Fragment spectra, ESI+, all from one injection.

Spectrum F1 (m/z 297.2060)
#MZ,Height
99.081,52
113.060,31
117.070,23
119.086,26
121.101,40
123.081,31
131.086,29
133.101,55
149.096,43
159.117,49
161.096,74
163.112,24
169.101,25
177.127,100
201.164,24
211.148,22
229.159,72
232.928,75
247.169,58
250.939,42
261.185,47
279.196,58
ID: Composition C17H29O4+; not identified further. It comes off at 523 s.
Assigned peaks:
279.196 C17H27O3+
261.185 C17H25O2+
247.169 C16H23O2+
229.159 C16H21O+
211.148 C16H19+
201.164 C15H21+
177.127 C12H17O+
163.112 C11H15O+
161.096 C11H13O+
159.117 C12H15+
149.096 C10H13O+
133.101 C10H13+
131.086 C10H11+
123.081 C8H11O+
121.101 C9H13+
119.086 C9H11+
117.070 C9H9+
113.060 C6H9O2+
99.081 C6H11O+

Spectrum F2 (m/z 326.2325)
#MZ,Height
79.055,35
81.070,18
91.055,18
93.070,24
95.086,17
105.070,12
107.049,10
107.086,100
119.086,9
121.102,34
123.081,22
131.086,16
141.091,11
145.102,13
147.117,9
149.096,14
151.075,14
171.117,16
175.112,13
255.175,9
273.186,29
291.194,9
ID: Ion C18H32NO4+, likely [M+NH4]+ of C18H28O4; structure open. It comes off at 526 s.
Assigned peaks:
273.186 C18H25O2+
255.175 C18H23O+
175.112 C12H15O+
171.117 C13H15+
151.075 C9H11O2+
149.096 C10H13O+
147.117 C11H15+
145.102 C11H13+
141.091 C8H13O2+
131.086 C10H11+
123.081 C8H11O+
121.102 C9H13+
119.086 C9H11+
107.086 C8H11+
107.049 C7H7O+
105.070 C8H9+
95.086 C7H11+
93.070 C7H9+
91.055 C7H7+
81.070 C6H9+
79.055 C6H7+

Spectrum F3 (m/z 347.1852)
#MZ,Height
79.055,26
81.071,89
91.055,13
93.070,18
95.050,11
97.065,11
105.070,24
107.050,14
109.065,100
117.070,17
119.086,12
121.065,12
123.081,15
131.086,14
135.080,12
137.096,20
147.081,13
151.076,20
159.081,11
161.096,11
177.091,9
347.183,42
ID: Composition C20H27O5+; not identified further. It comes off at 527 s.
Assigned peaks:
347.183 C20H27O5+ precursor
177.091 C11H13O2+
161.096 C11H13O+
159.081 C11H11O+
151.076 C9H11O2+
147.081 C10H11O+
137.096 C9H13O+
135.080 C9H11O+
131.086 C10H11+
123.081 C8H11O+
121.065 C8H9O+
119.086 C9H11+
117.070 C9H9+
109.065 C7H9O+
107.050 C7H7O+
105.070 C8H9+
97.065 C6H9O+
95.050 C6H7O+
93.070 C7H9+
91.055 C7H7+
81.071 C6H9+
79.055 C6H7+

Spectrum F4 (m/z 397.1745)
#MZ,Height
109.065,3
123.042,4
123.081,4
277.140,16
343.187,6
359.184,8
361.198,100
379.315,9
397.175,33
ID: Unassigned. It comes off at 529 s.

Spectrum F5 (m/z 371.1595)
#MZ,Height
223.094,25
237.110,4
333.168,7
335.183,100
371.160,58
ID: Ion C17H29ClNaO5+, likely [M+Na]+ of C17H29ClO5; structure open. It comes off at 531 s.
Assigned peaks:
371.160 C17H29ClNaO5+ precursor
335.183 C17H28NaO5+
237.110 C11H18NaO4+
223.094 C10H16NaO4+

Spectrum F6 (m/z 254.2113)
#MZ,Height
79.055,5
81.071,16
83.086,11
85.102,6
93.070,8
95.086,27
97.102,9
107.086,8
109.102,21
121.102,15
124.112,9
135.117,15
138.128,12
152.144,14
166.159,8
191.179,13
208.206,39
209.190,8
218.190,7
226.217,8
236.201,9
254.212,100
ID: Composition C15H28NO2+; not identified further. It comes off at 531 s.
Assigned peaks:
254.212 C15H28NO2+ precursor
236.201 C15H26NO+
226.217 C14H28NO+
218.190 C15H24N+
209.190 C14H25O+
208.206 C14H26N+
191.179 C14H23+
166.159 C11H20N+
152.144 C10H18N+
138.128 C9H16N+
135.117 C10H15+
124.112 C8H14N+
121.102 C9H13+
109.102 C8H13+
107.086 C8H11+
97.102 C7H13+
95.086 C7H11+
93.070 C7H9+
85.102 C6H13+
83.086 C6H11+
81.071 C6H9+
79.055 C6H7+

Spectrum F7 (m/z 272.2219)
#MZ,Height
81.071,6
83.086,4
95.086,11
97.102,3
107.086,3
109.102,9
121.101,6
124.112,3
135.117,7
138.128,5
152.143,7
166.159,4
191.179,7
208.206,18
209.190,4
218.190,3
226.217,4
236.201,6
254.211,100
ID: Ion C15H30NO3+, likely [M+H]+ of C15H29NO3; structure open. It comes off at 531 s.
Structure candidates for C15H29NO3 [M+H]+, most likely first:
15-amino-15-oxopentadecanoic acid, NC(=O)CCCCCCCCCCCCCC(=O)O (in silico), p=0.16
other, p=0.84
Assigned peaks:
254.211 C15H28NO2+
236.201 C15H26NO+
208.206 C14H26N+
191.179 C14H23+
152.143 C10H18N+
138.128 C9H16N+
135.117 C10H15+
121.101 C9H13+
109.102 C8H13+
95.086 C7H11+
81.071 C6H9+

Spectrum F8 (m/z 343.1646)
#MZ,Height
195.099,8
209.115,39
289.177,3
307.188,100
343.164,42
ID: Not annotated. It comes off at 534 s.

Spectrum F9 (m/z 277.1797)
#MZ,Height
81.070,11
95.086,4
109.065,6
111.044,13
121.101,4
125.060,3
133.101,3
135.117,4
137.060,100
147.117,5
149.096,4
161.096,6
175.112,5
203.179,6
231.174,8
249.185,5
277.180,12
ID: Composition C17H25O3+; not identified further. It comes off at 535 s.
Assigned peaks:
277.180 C17H25O3+ precursor
249.185 C16H25O2+
231.174 C16H23O+
203.179 C15H23+
175.112 C12H15O+
161.096 C11H13O+
147.117 C11H15+
137.060 C8H9O2+
135.117 C10H15+
111.044 C6H7O2+
109.065 C7H9O+
95.086 C7H11+
81.070 C6H9+

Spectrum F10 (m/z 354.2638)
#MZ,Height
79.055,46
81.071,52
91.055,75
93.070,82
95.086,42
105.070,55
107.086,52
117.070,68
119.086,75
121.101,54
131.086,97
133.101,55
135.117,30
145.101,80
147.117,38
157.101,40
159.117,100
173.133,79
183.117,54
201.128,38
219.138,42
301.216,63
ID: Composition C20H36NO4+; not identified further. It comes off at 536 s.
Assigned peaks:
301.216 C20H29O2+
183.117 C14H15+
173.133 C13H17+
159.117 C12H15+
157.101 C12H13+
147.117 C11H15+
145.101 C11H13+
135.117 C10H15+
133.101 C10H13+
131.086 C10H11+
121.101 C9H13+
119.086 C9H11+
117.070 C9H9+
107.086 C8H11+
105.070 C8H9+
95.086 C7H11+
93.070 C7H9+
91.055 C7H7+
81.071 C6H9+
79.055 C6H7+

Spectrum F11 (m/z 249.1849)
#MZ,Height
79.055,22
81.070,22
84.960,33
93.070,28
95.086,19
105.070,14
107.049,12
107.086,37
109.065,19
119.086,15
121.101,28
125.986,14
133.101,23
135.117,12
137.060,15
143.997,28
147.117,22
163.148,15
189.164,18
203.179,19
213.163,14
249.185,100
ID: Composition C16H25O2+; not identified further. It comes off at 537 s.
Assigned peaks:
249.185 C16H25O2+ precursor
213.163 C16H21+
203.179 C15H23+
189.164 C14H21+
163.148 C12H19+
147.117 C11H15+
137.060 C8H9O2+
135.117 C10H15+
133.101 C10H13+
121.101 C9H13+
119.086 C9H11+
109.065 C7H9O+
107.086 C8H11+
107.049 C7H7O+
105.070 C8H9+
95.086 C7H11+
93.070 C7H9+
81.070 C6H9+
79.055 C6H7+

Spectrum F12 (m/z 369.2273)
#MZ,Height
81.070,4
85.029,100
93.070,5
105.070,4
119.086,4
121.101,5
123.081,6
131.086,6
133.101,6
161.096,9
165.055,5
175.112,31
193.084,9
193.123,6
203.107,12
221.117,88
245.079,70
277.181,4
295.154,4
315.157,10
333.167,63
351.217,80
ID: Composition C20H33O6+; not identified further. It comes off at 544 s.
Assigned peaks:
351.217 C20H31O5+
295.154 C16H23O5+
277.181 C17H25O3+
221.117 C13H17O3+
193.123 C12H17O2+
175.112 C12H15O+
165.055 C9H9O3+
161.096 C11H13O+
133.101 C10H13+
131.086 C10H11+
123.081 C8H11O+
121.101 C9H13+
119.086 C9H11+
93.070 C7H9+
85.029 C4H5O2+
81.070 C6H9+

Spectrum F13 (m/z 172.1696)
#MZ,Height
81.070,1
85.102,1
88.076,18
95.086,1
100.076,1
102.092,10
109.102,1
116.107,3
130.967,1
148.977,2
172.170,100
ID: Ion C10H22NO+, likely [M+H]+ of C10H21NO; structure open. It comes off at 544 s.
Structure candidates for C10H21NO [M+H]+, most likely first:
Decanamide, CCCCCCCCCC(N)=O, p=0.12
N,N-Dimethyloctanamide, CCCCCCCC(=O)N(C)C, p=0.07
other, p=0.81
Assigned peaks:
172.170 C10H22NO+ precursor
116.107 C6H14NO+
109.102 C8H13+
102.092 C5H12NO+
100.076 C5H10NO+
95.086 C7H11+
88.076 C4H10NO+
85.102 C6H13+

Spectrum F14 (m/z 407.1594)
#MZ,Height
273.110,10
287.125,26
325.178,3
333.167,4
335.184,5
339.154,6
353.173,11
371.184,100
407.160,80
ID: Ion C20H29ClNaO5+, likely [M+Na]+ of C20H29ClO5; structure open. It comes off at 546 s.
Assigned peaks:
407.160 C20H29ClNaO5+ precursor
371.184 C20H28NaO5+
335.184 C17H28NaO5+
333.167 C17H26NaO5+
287.125 C15H20NaO4+
273.110 C14H18NaO4+

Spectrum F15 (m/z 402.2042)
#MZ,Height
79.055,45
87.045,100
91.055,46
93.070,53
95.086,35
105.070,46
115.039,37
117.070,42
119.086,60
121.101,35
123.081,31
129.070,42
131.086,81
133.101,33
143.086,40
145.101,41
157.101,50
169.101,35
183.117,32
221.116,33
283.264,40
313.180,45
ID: Composition C20H33ClNO5+; not identified further. Another ion of the same compound would help confirm this. It comes off at 546 s.
Assigned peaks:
313.180 C17H28ClNO2+•
183.117 C14H15+
169.101 C13H13+
157.101 C12H13+
145.101 C11H13+
143.086 C11H11+
133.101 C10H13+
131.086 C10H11+
129.070 C10H9+
123.081 C8H11O+
121.101 C9H13+
119.086 C9H11+
117.070 C9H9+
115.039 C5H7O3+
105.070 C8H9+
95.086 C7H11+
93.070 C7H9+
91.055 C7H7+
87.045 C4H7O2+
79.055 C6H7+

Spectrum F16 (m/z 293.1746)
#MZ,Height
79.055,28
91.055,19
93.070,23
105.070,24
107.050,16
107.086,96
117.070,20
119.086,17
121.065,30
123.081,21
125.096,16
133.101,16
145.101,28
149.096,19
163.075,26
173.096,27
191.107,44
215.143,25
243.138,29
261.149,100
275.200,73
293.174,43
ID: Composition C17H25O4+; not identified further. It comes off at 547 s.
Assigned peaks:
293.174 C17H25O4+ precursor
261.149 C16H21O3+
243.138 C16H19O2+
215.143 C15H19O+
191.107 C12H15O2+
173.096 C12H13O+
163.075 C10H11O2+
149.096 C10H13O+
145.101 C11H13+
133.101 C10H13+
125.096 C8H13O+
123.081 C8H11O+
121.065 C8H9O+
119.086 C9H11+
117.070 C9H9+
107.086 C8H11+
107.050 C7H7O+
105.070 C8H9+
93.070 C7H9+
91.055 C7H7+
79.055 C6H7+

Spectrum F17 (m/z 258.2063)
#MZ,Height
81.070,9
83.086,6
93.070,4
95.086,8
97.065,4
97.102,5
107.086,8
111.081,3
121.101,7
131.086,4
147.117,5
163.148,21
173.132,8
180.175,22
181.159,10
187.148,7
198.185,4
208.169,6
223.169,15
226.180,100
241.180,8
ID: Composition C14H28NO3+; not identified further. Class: Fatty Acyls. It comes off at 548 s.
Assigned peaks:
241.180 C14H25O3+
226.180 C13H24NO2+
223.169 C14H23O2+
208.169 C13H22NO+
198.185 C12H24NO+
187.148 C14H19+
181.159 C12H21O+
180.175 C12H22N+
173.132 C13H17+
163.148 C12H19+
147.117 C11H15+
121.101 C9H13+
107.086 C8H11+
97.102 C7H13+
95.086 C7H11+
83.086 C6H11+
81.070 C6H9+

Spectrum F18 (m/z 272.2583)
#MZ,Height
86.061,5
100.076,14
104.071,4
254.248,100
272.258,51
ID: Ion C16H34NO2+, likely [M+H]+ of C16H33NO2; structure open. It comes off at 549 s.
Structure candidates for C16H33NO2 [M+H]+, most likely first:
CCCCCCCCCCCCN1CCOC(O)C1 (in silico), p=0.11
other, p=0.89
Assigned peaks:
272.258 C16H34NO2+ precursor
254.248 C16H32NO+
100.076 C5H10NO+
86.061 C4H8NO+

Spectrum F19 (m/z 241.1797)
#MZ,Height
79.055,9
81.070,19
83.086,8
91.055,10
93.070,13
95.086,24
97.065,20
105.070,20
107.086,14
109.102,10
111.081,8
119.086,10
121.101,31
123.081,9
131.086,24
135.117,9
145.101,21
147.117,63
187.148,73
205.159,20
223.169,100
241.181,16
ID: Composition C14H25O3+; not identified further. It comes off at 550 s.
Assigned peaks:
241.181 C14H25O3+ precursor
223.169 C14H23O2+
205.159 C14H21O+
187.148 C14H19+
147.117 C11H15+
145.101 C11H13+
135.117 C10H15+
131.086 C10H11+
123.081 C8H11O+
121.101 C9H13+
119.086 C9H11+
111.081 C7H11O+
109.102 C8H13+
107.086 C8H11+
105.070 C8H9+
97.065 C6H9O+
95.086 C7H11+
93.070 C7H9+
91.055 C7H7+
83.086 C6H11+
81.070 C6H9+
79.055 C6H7+

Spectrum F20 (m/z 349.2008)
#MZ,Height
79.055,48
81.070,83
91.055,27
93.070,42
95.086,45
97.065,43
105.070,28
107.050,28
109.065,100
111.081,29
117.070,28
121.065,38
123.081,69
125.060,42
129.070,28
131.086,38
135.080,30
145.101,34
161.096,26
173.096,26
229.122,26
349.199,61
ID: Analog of Corticosterone (CC12CCC(=O)C=C1CCC1C2C(O)CC2(C)C(C(=O)CO)CCC12); mass difference +1.9793, +O -CH2. Formula C20H28O5, [M+H]+. The link is tentative. It comes off at 551 s.
Assigned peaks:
349.199 C20H29O5+ precursor
173.096 C12H13O+
161.096 C11H13O+
145.101 C11H13+
135.080 C9H11O+
131.086 C10H11+
129.070 C10H9+
125.060 C7H9O2+
123.081 C8H11O+
121.065 C8H9O+
117.070 C9H9+
109.065 C7H9O+
107.050 C7H7O+
105.070 C8H9+
97.065 C6H9O+
95.086 C7H11+
93.070 C7H9+
91.055 C7H7+
81.070 C6H9+
79.055 C6H7+

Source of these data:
Organism: Pseudo-nitzschia australis
Instrument: Q Exactive
Method: Q Exactive, positive mode, top5 DDA
Material: cell extract
Extract: 20% methanol
Dataset: Pseudonitzschia Cell Extracts 191228
Repository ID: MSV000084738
